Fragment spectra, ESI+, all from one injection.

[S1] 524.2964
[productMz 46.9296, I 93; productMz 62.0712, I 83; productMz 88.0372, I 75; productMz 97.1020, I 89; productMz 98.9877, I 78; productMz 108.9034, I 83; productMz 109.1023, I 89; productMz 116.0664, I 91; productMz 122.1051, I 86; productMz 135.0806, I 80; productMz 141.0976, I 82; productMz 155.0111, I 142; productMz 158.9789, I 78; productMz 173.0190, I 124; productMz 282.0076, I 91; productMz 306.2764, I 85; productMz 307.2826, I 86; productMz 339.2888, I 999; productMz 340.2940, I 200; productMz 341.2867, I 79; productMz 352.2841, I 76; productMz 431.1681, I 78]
Composition C24H47NO9P+; not identified further. Likely class: Glycerophospholipids. Estimated probability 0.96. Retention time: 403 s.
Assigned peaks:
97.1020 C7H13+
109.1023 C8H13+
135.0806 C9H11O+
155.0111 C3H8O5P+
339.2888 C21H39O3+
352.2841 C21H38NO3+

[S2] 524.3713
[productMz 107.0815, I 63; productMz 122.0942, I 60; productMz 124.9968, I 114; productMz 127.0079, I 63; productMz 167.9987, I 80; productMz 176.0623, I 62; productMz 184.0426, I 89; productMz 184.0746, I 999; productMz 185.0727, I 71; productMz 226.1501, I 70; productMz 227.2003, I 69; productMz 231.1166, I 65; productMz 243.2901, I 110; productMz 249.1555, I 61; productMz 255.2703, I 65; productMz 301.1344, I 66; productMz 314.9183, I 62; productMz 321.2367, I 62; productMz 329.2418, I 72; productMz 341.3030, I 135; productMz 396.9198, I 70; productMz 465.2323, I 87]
Composition C26H55NO7P+; not identified further. Likely class: Glycerophospholipids. Estimated probability 0.99. Retention time: 438 s.
Assigned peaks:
227.2003 C14H27O2+
255.2703 C17H35O+
341.3030 C21H41O3+

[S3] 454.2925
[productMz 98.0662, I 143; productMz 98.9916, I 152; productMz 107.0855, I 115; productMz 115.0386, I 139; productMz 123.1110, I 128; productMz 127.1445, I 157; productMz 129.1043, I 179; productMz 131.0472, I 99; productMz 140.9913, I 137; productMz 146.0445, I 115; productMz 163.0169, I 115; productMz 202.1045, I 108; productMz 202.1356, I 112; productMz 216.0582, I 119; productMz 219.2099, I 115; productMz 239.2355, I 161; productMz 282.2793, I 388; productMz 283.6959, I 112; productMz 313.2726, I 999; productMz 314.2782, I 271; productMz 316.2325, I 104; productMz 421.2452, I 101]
lysophosphatidylethanolamine; LPE 16:0; C21H44NO7P; [M+H]+. Branching and the place of the chain on the backbone are not determined. Retention time: 403 s.
Assigned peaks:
107.0855 C8H11+
115.0386 C5H7O3+
146.0445 C5H8NO4+
219.2099 C16H27+
239.2355 C16H31O+
282.2793 C18H36NO+
313.2726 C19H37O3+

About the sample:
Source given for the study: Homo sapiens
Acquired on: maXis
Preparation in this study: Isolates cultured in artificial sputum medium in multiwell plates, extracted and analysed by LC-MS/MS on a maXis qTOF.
Material: culture
Medium: artificial sputum medium
Project: CF Strains ASM Media
Keywords: Cystic Fibrosis, isolates, pathogen
